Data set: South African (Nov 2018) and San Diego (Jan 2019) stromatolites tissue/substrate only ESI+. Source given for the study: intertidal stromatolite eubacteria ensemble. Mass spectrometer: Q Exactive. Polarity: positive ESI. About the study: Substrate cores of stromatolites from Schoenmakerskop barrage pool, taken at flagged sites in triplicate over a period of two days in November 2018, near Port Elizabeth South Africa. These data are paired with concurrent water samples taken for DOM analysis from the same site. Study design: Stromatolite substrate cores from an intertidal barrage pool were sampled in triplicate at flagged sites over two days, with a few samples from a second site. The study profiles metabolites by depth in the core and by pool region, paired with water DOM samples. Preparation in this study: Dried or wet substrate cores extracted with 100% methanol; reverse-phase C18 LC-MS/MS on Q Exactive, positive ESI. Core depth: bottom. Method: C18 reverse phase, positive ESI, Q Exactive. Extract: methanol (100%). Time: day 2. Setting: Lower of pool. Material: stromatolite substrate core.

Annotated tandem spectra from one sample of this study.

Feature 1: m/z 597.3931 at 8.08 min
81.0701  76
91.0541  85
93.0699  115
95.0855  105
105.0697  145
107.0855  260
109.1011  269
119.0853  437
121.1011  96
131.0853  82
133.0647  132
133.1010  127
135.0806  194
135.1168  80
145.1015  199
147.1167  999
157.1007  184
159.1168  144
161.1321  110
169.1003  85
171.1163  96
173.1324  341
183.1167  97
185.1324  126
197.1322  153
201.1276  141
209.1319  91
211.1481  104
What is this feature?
The ion is C40H53O4+. Likely class: Prenol lipids. Estimated probability 1.00.
Peaks: m/z 81.0701 C6H9+ | m/z 91.0541 C7H7+ | m/z 93.0699 C7H9+ | m/z 95.0855 C7H11+ | m/z 105.0697 C8H9+ | m/z 107.0855 C8H11+ | m/z 109.1011 C8H13+ | m/z 119.0853 C9H11+ | m/z 121.1011 C9H13+ | m/z 131.0853 C10H11+ | m/z 133.0647 C9H9O+ | m/z 133.1010 C10H13+ | m/z 135.0806 C9H11O+ | m/z 135.1168 C10H15+ | m/z 145.1015 C11H13+ | m/z 147.1167 C11H15+ | m/z 157.1007 C12H13+ | m/z 159.1168 C12H15+ | m/z 161.1321 C12H17+ | m/z 169.1003 C13H13+ | m/z 171.1163 C13H15+ | m/z 173.1324 C13H17+ | m/z 183.1167 C14H15+ | m/z 185.1324 C14H17+ | m/z 197.1322 C15H17+ | m/z 201.1276 C14H17O+ | m/z 209.1319 C16H17+ | m/z 211.1481 C16H19+

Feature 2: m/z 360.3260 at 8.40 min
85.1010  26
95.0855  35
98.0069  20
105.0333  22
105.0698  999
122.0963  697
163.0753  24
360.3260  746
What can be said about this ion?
The ion is C24H42NO+. Estimated probability 1.00.
Peaks: m/z 105.0698 C8H9+ | m/z 122.0963 C8H12N+ | m/z 360.3260 C24H42NO+ (precursor)

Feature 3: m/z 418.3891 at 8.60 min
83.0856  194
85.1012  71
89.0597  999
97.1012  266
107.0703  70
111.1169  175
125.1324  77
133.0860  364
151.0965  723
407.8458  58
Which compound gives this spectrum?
Likely formula C24H48O4 ([M+NH4]+, ion C24H52NO4+). Likely class: Organooxygen compounds. Estimated probability 0.98.
Peaks: m/z 83.0856 C6H11+ | m/z 85.1012 C6H13+ | m/z 97.1012 C7H13+ | m/z 107.0703 C4H11O3+ | m/z 111.1169 C8H15+ | m/z 125.1324 C9H17+ | m/z 151.0965 C6H15O4+
Structure candidates for C24H48O4 [M+NH4]+, most likely first: 2-[2-[2-[(Z)-octadec-9-enoxy]ethoxy]ethoxy]ethanol, CCCCCCCCC=CCCCCCCCCOCCOCCOCCO, p=0.44 | none of these, p=0.56

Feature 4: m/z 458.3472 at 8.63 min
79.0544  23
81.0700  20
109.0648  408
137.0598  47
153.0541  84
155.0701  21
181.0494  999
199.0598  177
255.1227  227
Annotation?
The ion is C25H48NO6+. Estimated probability 0.94.
Peaks: m/z 109.0648 C7H9O+ | m/z 137.0598 C8H9O2+ | m/z 153.0541 C8H9O3+ | m/z 181.0494 C9H9O4+ | m/z 199.0598 C9H11O5+

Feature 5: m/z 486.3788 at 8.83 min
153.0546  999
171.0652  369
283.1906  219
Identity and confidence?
The ion is C27H52NO6+. Estimated probability 0.98.
Peaks: m/z 153.0546 C8H9O3+ | m/z 171.0652 C8H11O4+ | m/z 283.1906 C16H27O4+

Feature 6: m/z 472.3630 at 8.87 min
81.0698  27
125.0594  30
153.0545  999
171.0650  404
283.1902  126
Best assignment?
Likely formula C26H46O6 ([M+NH4]+, ion C26H50NO6+). Estimated probability 0.91.
Peaks: m/z 153.0545 C8H9O3+ | m/z 171.0650 C8H11O4+ | m/z 283.1902 C16H27O4+

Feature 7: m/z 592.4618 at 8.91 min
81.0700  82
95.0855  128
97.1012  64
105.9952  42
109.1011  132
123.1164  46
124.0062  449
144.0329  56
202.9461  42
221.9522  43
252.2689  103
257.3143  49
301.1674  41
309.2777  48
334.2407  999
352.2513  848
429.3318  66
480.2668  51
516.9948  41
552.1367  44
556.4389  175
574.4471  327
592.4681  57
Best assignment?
Likely formula C32H65NO6S ([M+H]+, ion C32H66NO6S+). Likely class: Fatty Acyls. Estimated probability 0.93.
Peaks: m/z 81.0700 C6H9+ | m/z 95.0855 C7H11+ | m/z 97.1012 C7H13+ | m/z 105.9952 C2H4NO2S+ | m/z 109.1011 C8H13+ | m/z 123.1164 C9H15+ | m/z 124.0062 C2H6NO3S+ | m/z 252.2689 C17H34N+ | m/z 309.2777 C20H37O2+ | m/z 334.2407 C17H36NO3S+ | m/z 352.2513 C17H38NO4S+ | m/z 556.4389 C32H62NO4S+ | m/z 574.4471 C32H64NO5S+
Structure candidates for C32H65NO6S [M+H]+, most likely first: CC(C)CCCCCCCCCCCC(O)C(CS(=O)(=O)O)NC(=O)C(O)CCCCCCCCCCC(C)C, p=0.19 | CCCCCCCCCCCCCCC(O)C(CS(=O)(=O)O)NC(=O)C(O)CCCCCCCCCCCCC, p=0.03 | none of these, p=0.78

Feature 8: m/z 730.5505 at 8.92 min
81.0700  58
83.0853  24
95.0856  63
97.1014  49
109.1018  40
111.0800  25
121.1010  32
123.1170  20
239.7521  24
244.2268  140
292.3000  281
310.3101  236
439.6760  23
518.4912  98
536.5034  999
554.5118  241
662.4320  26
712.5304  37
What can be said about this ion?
Likely formula C40H75NO10 ([M+H]+, ion C40H76NO10+). Likely class: Sphingolipids. Estimated probability 0.98.
Peaks: m/z 81.0700 C6H9+ | m/z 95.0856 C7H11+ | m/z 97.1014 C7H13+ | m/z 109.1018 C8H13+ | m/z 244.2268 C14H30NO2+ | m/z 292.3000 C20H38N+ | m/z 310.3101 C20H40NO+ | m/z 518.4912 C34H64NO2+ | m/z 536.5034 C34H66NO3+ | m/z 554.5118 C34H68NO4+
Structure candidates for C40H75NO10 [M+H]+, most likely first: CCCCCCC=CCCCCCCCCCC(O)C(COC1OC(C(=O)O)C(O)C(O)C1O)NC(=O)C(O)CCCCCCCCCCCC, p=0.45 | none of these, p=0.55
